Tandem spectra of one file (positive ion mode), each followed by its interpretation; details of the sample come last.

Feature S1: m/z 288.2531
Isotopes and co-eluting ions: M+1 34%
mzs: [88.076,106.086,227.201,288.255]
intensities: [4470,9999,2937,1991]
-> [M+H]+ of C16H33NO3: Lauryl diethanolamide, CCCCCCCCCCCC(=O)N(CCO)CCO, or an isomer much like it. Eluted at 16.6 min. Collision energy 30.
Possible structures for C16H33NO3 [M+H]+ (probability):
Lauryl diethanolamide, CCCCCCCCCCCC(=O)N(CCO)CCO, p=0.16
not listed, p=0.84
Peak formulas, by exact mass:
88.076: C4H10NO+
106.086: C4H12NO2+
227.201: C14H27O2+
288.255: C16H34NO3+ (precursor)

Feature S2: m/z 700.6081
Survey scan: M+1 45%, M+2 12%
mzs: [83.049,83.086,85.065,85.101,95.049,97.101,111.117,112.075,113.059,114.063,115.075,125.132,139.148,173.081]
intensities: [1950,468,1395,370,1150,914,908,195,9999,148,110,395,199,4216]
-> The ion is C41H82NO7+. Eluted at 16.6 min. Collision energy 30.
Peak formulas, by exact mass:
83.049: C5H7O+
83.086: C6H11+
85.065: C5H9O+
95.049: C6H7O+
97.101: C7H13+
111.117: C8H15+
113.059: C6H9O2+
173.081: C8H13O4+

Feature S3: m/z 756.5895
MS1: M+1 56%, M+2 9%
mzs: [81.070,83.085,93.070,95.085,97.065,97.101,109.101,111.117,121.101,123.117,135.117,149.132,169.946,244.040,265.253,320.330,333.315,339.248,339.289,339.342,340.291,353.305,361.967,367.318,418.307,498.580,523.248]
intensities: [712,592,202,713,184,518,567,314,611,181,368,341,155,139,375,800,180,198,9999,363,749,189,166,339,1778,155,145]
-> Lipid PE O-38:3 (C43H82NO7P, [M+H]+); chains and positions are not fixed. Eluted at 16.6 min. Collision energy 30.
Peak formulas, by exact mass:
81.070: C6H9+
83.085: C6H11+
95.085: C7H11+
97.101: C7H13+
109.101: C8H13+
121.101: C9H13+
320.330: C22H42N+
339.289: C21H39O3+
418.307: C22H45NO4P+

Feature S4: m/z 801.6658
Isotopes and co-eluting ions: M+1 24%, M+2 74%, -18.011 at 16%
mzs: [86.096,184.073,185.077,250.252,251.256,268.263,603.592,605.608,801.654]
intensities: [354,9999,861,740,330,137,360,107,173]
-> No annotation. Eluted at 16.6 min. Collision energy 30.

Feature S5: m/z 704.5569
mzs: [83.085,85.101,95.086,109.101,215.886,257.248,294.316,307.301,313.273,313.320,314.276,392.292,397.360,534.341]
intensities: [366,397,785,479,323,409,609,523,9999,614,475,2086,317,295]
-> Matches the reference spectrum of PE O-34:1: C39H78NO7P, ion [M+H]+. Eluted at 16.6 min. Collision energy 30.
Peak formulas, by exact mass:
95.086: C7H11+
109.101: C8H13+
313.273: C19H37O3+
392.292: C20H43NO4P+

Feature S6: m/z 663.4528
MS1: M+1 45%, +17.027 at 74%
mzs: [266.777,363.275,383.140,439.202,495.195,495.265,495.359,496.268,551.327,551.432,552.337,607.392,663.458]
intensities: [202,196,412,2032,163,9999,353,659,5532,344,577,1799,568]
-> Neutral formula C42H63O4P ([M+H]+); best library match Tris(2,4-di-tert-butylphenyl)phosphate, SMILES CC(C)(C)c1ccc(OP(=O)(Oc2ccc(C(C)(C)C)cc2C(C)(C)C)Oc2ccc(C(C)(C)C)cc2C(C)(C)C)c(C(C)(C)C)c1. Eluted at 16.6 min. Collision energy 30.
Peak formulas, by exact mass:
383.140: C22H24O4P+
439.202: C26H32O4P+
495.265: C30H40O4P+
551.327: C34H48O4P+
663.458: C42H64O4P+ (precursor)

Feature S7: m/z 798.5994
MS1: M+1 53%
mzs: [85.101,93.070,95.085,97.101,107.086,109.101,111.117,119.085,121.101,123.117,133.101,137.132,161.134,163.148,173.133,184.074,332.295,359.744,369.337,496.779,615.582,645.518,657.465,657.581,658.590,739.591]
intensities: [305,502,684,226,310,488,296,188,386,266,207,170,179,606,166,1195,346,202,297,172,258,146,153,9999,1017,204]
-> The ion is C45H85NO8P+. Likely class: Glycerophospholipids. Eluted at 16.6 min. Collision energy 30.
Peak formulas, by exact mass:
93.070: C7H9+
95.085: C7H11+
109.101: C8H13+
163.148: C12H19+
184.074: C5H15NO4P+
657.581: C43H77O4+
658.590: C39H81NO4P+

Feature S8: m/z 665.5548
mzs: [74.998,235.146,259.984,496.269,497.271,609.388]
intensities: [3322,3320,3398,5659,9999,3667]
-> No annotation. Eluted at 16.6 min. Collision energy 30.

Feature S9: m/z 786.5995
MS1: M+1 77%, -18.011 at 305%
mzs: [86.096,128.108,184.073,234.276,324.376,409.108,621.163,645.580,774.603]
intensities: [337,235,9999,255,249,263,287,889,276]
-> The ion is C44H85NO8P+. Eluted at 16.6 min. Collision energy 30.
Peak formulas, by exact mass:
184.073: C5H15NO4P+
645.580: C42H77O4+

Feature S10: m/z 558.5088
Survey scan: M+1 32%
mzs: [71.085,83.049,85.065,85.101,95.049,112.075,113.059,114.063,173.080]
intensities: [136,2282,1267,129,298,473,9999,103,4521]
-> C33H68NO5+; most likely C33H64O5 as [M+NH4]+. No structure assigned. Eluted at 16.6 min. Collision energy 30.
Peak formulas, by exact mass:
83.049: C5H7O+
85.065: C5H9O+
113.059: C6H9O2+
173.080: C8H13O4+

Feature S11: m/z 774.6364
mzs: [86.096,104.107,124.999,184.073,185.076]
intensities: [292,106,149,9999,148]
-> Not annotated. Eluted at 16.6 min. Collision energy 30.

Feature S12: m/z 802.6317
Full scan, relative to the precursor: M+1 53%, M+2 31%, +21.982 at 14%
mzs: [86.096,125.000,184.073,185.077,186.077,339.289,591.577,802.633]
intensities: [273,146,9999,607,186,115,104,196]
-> Lipid: PC 37:1 (C45H88NO8P, [M+H]+). Only the total of carbons and double bonds is known. Eluted at 16.6 min. Collision energy 30.
Peak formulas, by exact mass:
184.073: C5H15NO4P+
802.633: C45H89NO8P+ (precursor)

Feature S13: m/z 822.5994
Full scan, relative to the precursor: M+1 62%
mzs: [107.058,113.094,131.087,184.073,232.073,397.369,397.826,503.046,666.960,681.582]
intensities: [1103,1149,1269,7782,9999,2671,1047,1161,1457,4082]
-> The ion is C47H85NO8P+. Likely class: Glycerophospholipids. Eluted at 16.6 min. Collision energy 30.
Peak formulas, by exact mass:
184.073: C5H15NO4P+
232.073: C9H15NO4P+
397.369: C28H47N+•

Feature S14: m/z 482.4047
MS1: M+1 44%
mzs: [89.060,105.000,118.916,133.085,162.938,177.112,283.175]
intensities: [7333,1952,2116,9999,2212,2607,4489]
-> C25H56NO7+; most likely C25H52O7 as [M+NH4]+. No structure assigned. Likely class: Organooxygen compounds. Eluted at 16.6 min. Collision energy 30.
Possible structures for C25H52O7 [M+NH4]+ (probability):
CCCCCCCCCCCCCOCCOCCOCCOCCOCCOCCO, p=0.28
CCCCCCCCCCCC(C)OCCOCCOCCOCCOCCOCCO (in silico), p=0.06
not listed, p=0.66
Peak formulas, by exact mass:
283.175: C12H27O7+

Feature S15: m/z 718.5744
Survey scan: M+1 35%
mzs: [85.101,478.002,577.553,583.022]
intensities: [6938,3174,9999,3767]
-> The ion is C40H81NO7P+. Likely class: Glycerophospholipids. Eluted at 16.6 min. Collision energy 30.
Peak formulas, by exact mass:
85.101: C6H13+
577.553: C38H73O3+

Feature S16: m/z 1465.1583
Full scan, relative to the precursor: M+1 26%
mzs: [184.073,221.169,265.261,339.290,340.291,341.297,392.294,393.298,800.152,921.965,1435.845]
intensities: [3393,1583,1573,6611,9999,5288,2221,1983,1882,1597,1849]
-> Unknown. Eluted at 16.6 min. Collision energy 30.

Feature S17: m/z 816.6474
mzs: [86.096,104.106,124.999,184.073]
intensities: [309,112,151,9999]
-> C46H91NO8P+; most likely C46H90NO8P as [M+H]+. No structure assigned. Eluted at 16.6 min. Collision energy 30.
Peak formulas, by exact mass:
184.073: C5H15NO4P+

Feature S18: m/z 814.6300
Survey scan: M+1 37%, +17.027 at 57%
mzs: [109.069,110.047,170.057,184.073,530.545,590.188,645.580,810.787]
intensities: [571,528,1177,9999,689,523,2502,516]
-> phosphatidylcholine; PC 38:2; C46H88NO8P; [M+H]+. Eluted at 16.6 min. Collision energy 30.
Peak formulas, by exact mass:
170.057: C4H13NO4P+
184.073: C5H15NO4P+
645.580: C42H77O4+

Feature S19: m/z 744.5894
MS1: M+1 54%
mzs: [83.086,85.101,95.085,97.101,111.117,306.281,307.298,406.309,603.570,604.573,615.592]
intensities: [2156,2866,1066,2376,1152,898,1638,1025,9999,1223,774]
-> Tentative composition C42H83NO7P+. Eluted at 16.6 min. Collision energy 30.
Peak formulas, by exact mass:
83.086: C6H11+
85.101: C6H13+
95.085: C7H11+
97.101: C7H13+
111.117: C8H15+
307.298: C21H39O+
406.309: C28H40NO+
603.570: C40H75O3+

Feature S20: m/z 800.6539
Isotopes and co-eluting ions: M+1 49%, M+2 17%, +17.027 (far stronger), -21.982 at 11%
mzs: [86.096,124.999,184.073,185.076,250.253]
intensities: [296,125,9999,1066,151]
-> Lipid: PC O-38:2 (C46H90NO7P, [M+H]+). Sum composition; the individual chains are not resolved. Eluted at 16.6 min. Collision energy 30.
Peak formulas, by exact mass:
184.073: C5H15NO4P+

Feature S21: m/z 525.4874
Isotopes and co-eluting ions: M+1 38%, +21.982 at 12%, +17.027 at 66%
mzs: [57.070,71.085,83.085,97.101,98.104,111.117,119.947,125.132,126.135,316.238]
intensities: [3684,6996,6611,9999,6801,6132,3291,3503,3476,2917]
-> The ion is C33H65O4+. Another ion of the same compound would help confirm this. Eluted at 16.6 min. Collision energy 30.
Peak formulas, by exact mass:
57.070: C4H9+
71.085: C5H11+
83.085: C6H11+
97.101: C7H13+
111.117: C8H15+
125.132: C9H17+

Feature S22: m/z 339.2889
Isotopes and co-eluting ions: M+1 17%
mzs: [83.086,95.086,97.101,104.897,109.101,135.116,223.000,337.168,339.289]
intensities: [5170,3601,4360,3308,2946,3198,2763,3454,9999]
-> The ion is C21H39O3+. May be an in-source fragment. Eluted at 16.6 min. Collision energy 30.
Peak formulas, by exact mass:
83.086: C6H11+
95.086: C7H11+
97.101: C7H13+
109.101: C8H13+
135.116: C10H15+
339.289: C21H39O3+ (precursor)

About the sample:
Organism or sample type: Caenorhabditis elegans
Acquired on: Thermo Orbitrap ID-X Tribrid
Genotype: wild type
Method: positive mode lipidomics, C18
Time: day 1 adult
Material: whole worms (day 1 adults)
Medium: NGM plates with OP50, 51 mM NaCl
This injection: sample source: C.Elegans tissue
Project: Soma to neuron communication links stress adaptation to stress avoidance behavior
